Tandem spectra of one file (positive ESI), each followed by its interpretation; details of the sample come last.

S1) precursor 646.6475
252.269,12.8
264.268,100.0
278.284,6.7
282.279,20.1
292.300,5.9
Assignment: Lipid: Cer 18:1;O2/25:0 (C43H85NO3, [M+H-H2O]+). RT = 1532 s.
Peak formulas, by exact mass: 252.269 = C17H34N+; 264.268 = C18H34N+; 278.284 = C19H36N+; 282.279 = C18H36NO+; 292.300 = C20H38N+

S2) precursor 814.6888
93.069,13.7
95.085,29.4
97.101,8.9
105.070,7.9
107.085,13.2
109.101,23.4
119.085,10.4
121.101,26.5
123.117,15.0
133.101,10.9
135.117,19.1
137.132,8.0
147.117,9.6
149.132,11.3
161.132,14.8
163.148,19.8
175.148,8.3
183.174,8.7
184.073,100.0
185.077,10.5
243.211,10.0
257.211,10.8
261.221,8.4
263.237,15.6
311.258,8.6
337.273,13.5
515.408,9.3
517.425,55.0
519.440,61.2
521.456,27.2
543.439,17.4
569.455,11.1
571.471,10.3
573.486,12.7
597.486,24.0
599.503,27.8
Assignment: Lipid: TG 48:5 (C51H88O6, [M+NH4]+). RT = 1538 s.
Peak formulas, by exact mass: 93.069 = C7H9+; 95.085 = C7H11+; 97.101 = C7H13+; 105.070 = C8H9+; 107.085 = C8H11+; 109.101 = C8H13+; 119.085 = C9H11+; 121.101 = C9H13+; 123.117 = C9H15+; 133.101 = C10H13+; 135.117 = C10H15+; 137.132 = C10H17+; 147.117 = C11H15+; 149.132 = C11H17+; 161.132 = C12H17+; 163.148 = C12H19+; 175.148 = C13H19+; 183.174 = C12H23O+; 243.211 = C18H27+; 257.211 = C15H29O3+; 261.221 = C18H29O+; 263.237 = C18H31O+; 311.258 = C19H35O3+; 337.273 = C21H37O3+; 515.408 = C33H55O4+; 517.425 = C33H57O4+; 519.440 = C33H59O4+; 521.456 = C33H61O4+; 543.439 = C35H59O4+; 569.455 = C37H61O4+; 571.471 = C37H63O4+; 573.486 = C37H65O4+; 597.486 = C39H65O4+; 599.503 = C39H67O4+

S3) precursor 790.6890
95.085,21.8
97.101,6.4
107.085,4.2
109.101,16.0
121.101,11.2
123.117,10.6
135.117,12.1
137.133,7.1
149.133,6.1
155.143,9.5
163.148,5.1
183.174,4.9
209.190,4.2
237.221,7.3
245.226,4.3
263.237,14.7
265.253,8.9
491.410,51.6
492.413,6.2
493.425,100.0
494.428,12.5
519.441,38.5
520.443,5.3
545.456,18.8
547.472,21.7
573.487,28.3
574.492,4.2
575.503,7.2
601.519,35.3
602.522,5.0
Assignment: [M+NH4]+ of TG 46:3, C49H88O6 (rule-based lipid annotation). RT = 1554 s.
Peak formulas, by exact mass: 95.085 = C7H11+; 97.101 = C7H13+; 107.085 = C8H11+; 109.101 = C8H13+; 121.101 = C9H13+; 123.117 = C9H15+; 135.117 = C10H15+; 137.133 = C10H17+; 149.133 = C11H17+; 155.143 = C10H19O+; 163.148 = C12H19+; 183.174 = C12H23O+; 209.190 = C14H25O+; 237.221 = C16H29O+; 245.226 = C18H29+; 263.237 = C18H31O+; 265.253 = C18H33O+; 491.410 = C31H55O4+; 493.425 = C31H57O4+; 519.441 = C33H59O4+; 545.456 = C35H61O4+; 547.472 = C35H63O4+; 573.487 = C37H65O4+; 575.503 = C37H67O4+; 601.519 = C39H69O4+

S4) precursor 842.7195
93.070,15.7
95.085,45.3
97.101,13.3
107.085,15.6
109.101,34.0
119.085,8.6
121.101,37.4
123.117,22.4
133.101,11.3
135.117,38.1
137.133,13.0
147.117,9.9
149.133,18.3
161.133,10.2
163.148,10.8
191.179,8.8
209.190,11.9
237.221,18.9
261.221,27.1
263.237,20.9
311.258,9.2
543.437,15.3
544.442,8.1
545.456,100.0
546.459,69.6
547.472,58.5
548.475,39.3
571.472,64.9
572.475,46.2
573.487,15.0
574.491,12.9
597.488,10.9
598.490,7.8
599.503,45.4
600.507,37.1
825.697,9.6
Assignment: triacylglycerol; TG 50:5; C53H92O6; [M+NH4]+. RT = 1562 s.
Peak formulas, by exact mass: 93.070 = C7H9+; 95.085 = C7H11+; 97.101 = C7H13+; 107.085 = C8H11+; 109.101 = C8H13+; 119.085 = C9H11+; 121.101 = C9H13+; 123.117 = C9H15+; 133.101 = C10H13+; 135.117 = C10H15+; 137.133 = C10H17+; 147.117 = C11H15+; 149.133 = C11H17+; 161.133 = C12H17+; 163.148 = C12H19+; 191.179 = C14H23+; 209.190 = C14H25O+; 237.221 = C16H29O+; 261.221 = C18H29O+; 263.237 = C18H31O+; 311.258 = C19H35O3+; 545.456 = C35H61O4+; 547.472 = C35H63O4+; 571.472 = C37H63O4+; 573.487 = C37H65O4+; 597.488 = C39H65O4+; 599.503 = C39H67O4+; 825.697 = C53H93O6+ (NH3 lost)

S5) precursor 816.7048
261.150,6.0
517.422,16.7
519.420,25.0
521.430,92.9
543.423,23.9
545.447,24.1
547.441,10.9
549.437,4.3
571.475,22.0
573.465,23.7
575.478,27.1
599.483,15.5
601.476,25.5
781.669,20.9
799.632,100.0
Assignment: triacylglycerol; TG 48:4; C51H90O6; [M+NH4]+. RT = 1569 s.
Peak formulas, by exact mass: 571.475 = C37H63O4+; 781.669 = C51H89O5+ (H2O + NH3 lost)

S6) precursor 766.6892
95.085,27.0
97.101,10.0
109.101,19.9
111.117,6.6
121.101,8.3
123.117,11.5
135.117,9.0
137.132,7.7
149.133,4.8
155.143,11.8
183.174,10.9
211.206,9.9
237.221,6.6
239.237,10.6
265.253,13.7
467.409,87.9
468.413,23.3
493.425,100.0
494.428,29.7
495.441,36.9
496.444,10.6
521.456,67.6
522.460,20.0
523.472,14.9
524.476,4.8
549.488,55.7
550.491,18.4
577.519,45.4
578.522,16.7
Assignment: [M+NH4]+ of TG 44:1, C47H88O6 (rule-based lipid annotation). Only the total of carbons and double bonds is known. RT = 1583 s.
Peak formulas, by exact mass: 95.085 = C7H11+; 97.101 = C7H13+; 109.101 = C8H13+; 111.117 = C8H15+; 121.101 = C9H13+; 123.117 = C9H15+; 135.117 = C10H15+; 137.132 = C10H17+; 149.133 = C11H17+; 155.143 = C10H19O+; 183.174 = C12H23O+; 211.206 = C14H27O+; 237.221 = C16H29O+; 239.237 = C16H31O+; 265.253 = C18H33O+; 467.409 = C29H55O4+; 493.425 = C31H57O4+; 495.441 = C31H59O4+; 521.456 = C33H61O4+; 523.472 = C33H63O4+; 549.488 = C35H65O4+; 577.519 = C37H69O4+

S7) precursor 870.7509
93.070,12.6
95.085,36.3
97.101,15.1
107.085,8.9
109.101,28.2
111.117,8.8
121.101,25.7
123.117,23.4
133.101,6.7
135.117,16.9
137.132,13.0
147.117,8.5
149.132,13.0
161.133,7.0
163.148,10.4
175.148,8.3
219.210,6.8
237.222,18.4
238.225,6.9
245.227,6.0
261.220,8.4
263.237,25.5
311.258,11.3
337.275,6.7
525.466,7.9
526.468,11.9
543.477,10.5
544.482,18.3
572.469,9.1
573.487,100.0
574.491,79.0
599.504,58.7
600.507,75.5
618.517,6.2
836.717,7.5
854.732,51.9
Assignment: Level 3: TG 52:5 | C55H96O6 | [M+NH4]+. Only the total of carbons and double bonds is known. RT = 1593 s.
Peak formulas, by exact mass: 93.070 = C7H9+; 95.085 = C7H11+; 97.101 = C7H13+; 107.085 = C8H11+; 109.101 = C8H13+; 111.117 = C8H15+; 121.101 = C9H13+; 123.117 = C9H15+; 133.101 = C10H13+; 135.117 = C10H15+; 137.132 = C10H17+; 147.117 = C11H15+; 149.132 = C11H17+; 161.133 = C12H17+; 163.148 = C12H19+; 175.148 = C13H19+; 219.210 = C16H27+; 237.222 = C16H29O+; 245.227 = C18H29+; 263.237 = C18H31O+; 311.258 = C19H35O3+; 337.275 = C21H37O3+; 525.466 = C36H61O2+; 543.477 = C36H63O3+; 544.482 = C36H64O3+•; 572.469 = C36H62NO4+; 573.487 = C37H65O4+; 599.504 = C39H67O4+; 854.732 = C55H98O6+•

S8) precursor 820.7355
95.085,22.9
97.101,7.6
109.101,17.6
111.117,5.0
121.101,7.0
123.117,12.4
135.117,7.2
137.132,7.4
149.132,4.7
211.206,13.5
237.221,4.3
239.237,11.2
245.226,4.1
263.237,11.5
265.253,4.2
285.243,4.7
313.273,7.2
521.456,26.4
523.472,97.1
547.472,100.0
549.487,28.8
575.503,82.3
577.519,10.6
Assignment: [M+NH4]+ of TG 48:2, C51H94O6 (rule-based lipid annotation). RT = 1624 s.
Peak formulas, by exact mass: 95.085 = C7H11+; 97.101 = C7H13+; 109.101 = C8H13+; 111.117 = C8H15+; 121.101 = C9H13+; 123.117 = C9H15+; 135.117 = C10H15+; 137.132 = C10H17+; 149.132 = C11H17+; 211.206 = C14H27O+; 237.221 = C16H29O+; 239.237 = C16H31O+; 245.226 = C18H29+; 263.237 = C18H31O+; 265.253 = C18H33O+; 285.243 = C17H33O3+; 313.273 = C19H37O3+; 521.456 = C33H61O4+; 523.472 = C33H63O4+; 547.472 = C35H63O4+; 549.487 = C35H65O4+; 575.503 = C37H67O4+; 577.519 = C37H69O4+

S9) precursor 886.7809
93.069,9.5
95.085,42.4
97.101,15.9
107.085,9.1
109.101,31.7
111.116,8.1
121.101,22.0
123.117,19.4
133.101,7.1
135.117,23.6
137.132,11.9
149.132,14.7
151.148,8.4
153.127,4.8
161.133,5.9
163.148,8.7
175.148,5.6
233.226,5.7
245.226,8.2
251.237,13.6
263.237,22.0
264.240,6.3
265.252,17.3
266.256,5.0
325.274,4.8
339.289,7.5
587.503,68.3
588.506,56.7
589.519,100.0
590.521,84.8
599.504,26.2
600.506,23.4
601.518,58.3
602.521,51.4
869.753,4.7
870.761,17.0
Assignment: triacylglycerol; TG 53:4; C56H100O6; [M+NH4]+. RT = 1636 s.
Peak formulas, by exact mass: 93.069 = C7H9+; 95.085 = C7H11+; 97.101 = C7H13+; 107.085 = C8H11+; 109.101 = C8H13+; 111.116 = C8H15+; 121.101 = C9H13+; 123.117 = C9H15+; 133.101 = C10H13+; 135.117 = C10H15+; 137.132 = C10H17+; 149.132 = C11H17+; 151.148 = C11H19+; 153.127 = C10H17O+; 161.133 = C12H17+; 163.148 = C12H19+; 175.148 = C13H19+; 233.226 = C17H29+; 245.226 = C18H29+; 251.237 = C17H31O+; 263.237 = C18H31O+; 265.252 = C18H33O+; 325.274 = C20H37O3+; 339.289 = C21H39O3+; 587.503 = C38H67O4+; 589.519 = C38H69O4+; 599.504 = C39H67O4+; 601.518 = C39H69O4+

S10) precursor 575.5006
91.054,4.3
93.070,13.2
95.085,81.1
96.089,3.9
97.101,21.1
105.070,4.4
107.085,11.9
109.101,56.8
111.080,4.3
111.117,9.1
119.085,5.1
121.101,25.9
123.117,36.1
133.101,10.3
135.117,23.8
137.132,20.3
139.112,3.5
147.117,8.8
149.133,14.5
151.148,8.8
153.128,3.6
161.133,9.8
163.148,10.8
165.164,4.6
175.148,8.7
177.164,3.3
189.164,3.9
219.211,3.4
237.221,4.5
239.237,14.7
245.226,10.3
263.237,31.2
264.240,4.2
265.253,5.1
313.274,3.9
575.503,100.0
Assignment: Ion formula C37H67O4+; adduct and structure open. Class: Glycerolipids. (p = 0.99). RT = 1651 s.
Peak formulas, by exact mass: 91.054 = C7H7+; 93.070 = C7H9+; 95.085 = C7H11+; 97.101 = C7H13+; 105.070 = C8H9+; 107.085 = C8H11+; 109.101 = C8H13+; 111.080 = C7H11O+; 111.117 = C8H15+; 119.085 = C9H11+; 121.101 = C9H13+; 123.117 = C9H15+; 133.101 = C10H13+; 135.117 = C10H15+; 137.132 = C10H17+; 139.112 = C9H15O+; 147.117 = C11H15+; 149.133 = C11H17+; 151.148 = C11H19+; 153.128 = C10H17O+; 161.133 = C12H17+; 163.148 = C12H19+; 165.164 = C12H21+; 175.148 = C13H19+; 177.164 = C13H21+; 189.164 = C14H21+; 219.211 = C16H27+; 237.221 = C16H29O+; 239.237 = C16H31O+; 245.226 = C18H29+; 263.237 = C18H31O+; 265.253 = C18H33O+; 313.274 = C19H37O3+; 575.503 = precursor

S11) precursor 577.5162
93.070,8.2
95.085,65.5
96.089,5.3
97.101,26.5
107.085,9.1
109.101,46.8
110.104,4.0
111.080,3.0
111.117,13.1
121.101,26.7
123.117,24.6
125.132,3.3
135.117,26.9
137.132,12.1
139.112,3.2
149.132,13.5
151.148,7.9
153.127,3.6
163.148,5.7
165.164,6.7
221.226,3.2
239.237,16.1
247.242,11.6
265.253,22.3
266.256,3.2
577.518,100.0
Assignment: Ion formula C37H69O4+; adduct and structure open. Class: Glycerolipids. (p = 1.00). RT = 1653 s.
Peak formulas, by exact mass: 93.070 = C7H9+; 95.085 = C7H11+; 97.101 = C7H13+; 107.085 = C8H11+; 109.101 = C8H13+; 111.080 = C7H11O+; 111.117 = C8H15+; 121.101 = C9H13+; 123.117 = C9H15+; 125.132 = C9H17+; 135.117 = C10H15+; 137.132 = C10H17+; 139.112 = C9H15O+; 149.132 = C11H17+; 151.148 = C11H19+; 153.127 = C10H17O+; 163.148 = C12H19+; 165.164 = C12H21+; 221.226 = C16H29+; 239.237 = C16H31O+; 247.242 = C18H31+; 265.253 = C18H33O+; 577.518 = precursor

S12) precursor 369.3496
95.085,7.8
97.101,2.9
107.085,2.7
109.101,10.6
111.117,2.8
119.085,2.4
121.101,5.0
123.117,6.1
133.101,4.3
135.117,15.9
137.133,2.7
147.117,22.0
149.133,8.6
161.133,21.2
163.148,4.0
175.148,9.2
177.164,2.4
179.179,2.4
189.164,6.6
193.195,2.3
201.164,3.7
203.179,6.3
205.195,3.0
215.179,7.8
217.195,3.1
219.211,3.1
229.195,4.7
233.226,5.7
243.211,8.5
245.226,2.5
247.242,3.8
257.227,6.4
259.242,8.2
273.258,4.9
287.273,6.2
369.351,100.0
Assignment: Ion formula C27H45+; adduct and structure open. Class: Steroids and steroid derivatives. (p = 1.00). RT = 1660 s.
Peak formulas, by exact mass: 95.085 = C7H11+; 97.101 = C7H13+; 107.085 = C8H11+; 109.101 = C8H13+; 111.117 = C8H15+; 119.085 = C9H11+; 121.101 = C9H13+; 123.117 = C9H15+; 133.101 = C10H13+; 135.117 = C10H15+; 137.133 = C10H17+; 147.117 = C11H15+; 149.133 = C11H17+; 161.133 = C12H17+; 163.148 = C12H19+; 175.148 = C13H19+; 177.164 = C13H21+; 179.179 = C13H23+; 189.164 = C14H21+; 193.195 = C14H25+; 201.164 = C15H21+; 203.179 = C15H23+; 205.195 = C15H25+; 215.179 = C16H23+; 217.195 = C16H25+; 219.211 = C16H27+; 229.195 = C17H25+; 233.226 = C17H29+; 243.211 = C18H27+; 245.226 = C18H29+; 247.242 = C18H31+; 257.227 = C19H29+; 259.242 = C19H31+; 273.258 = C20H33+ (C7H12 lost); 287.273 = C21H35+ (C6H10 lost); 369.351 = precursor

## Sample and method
Instrument: LTQ Velos ETD
This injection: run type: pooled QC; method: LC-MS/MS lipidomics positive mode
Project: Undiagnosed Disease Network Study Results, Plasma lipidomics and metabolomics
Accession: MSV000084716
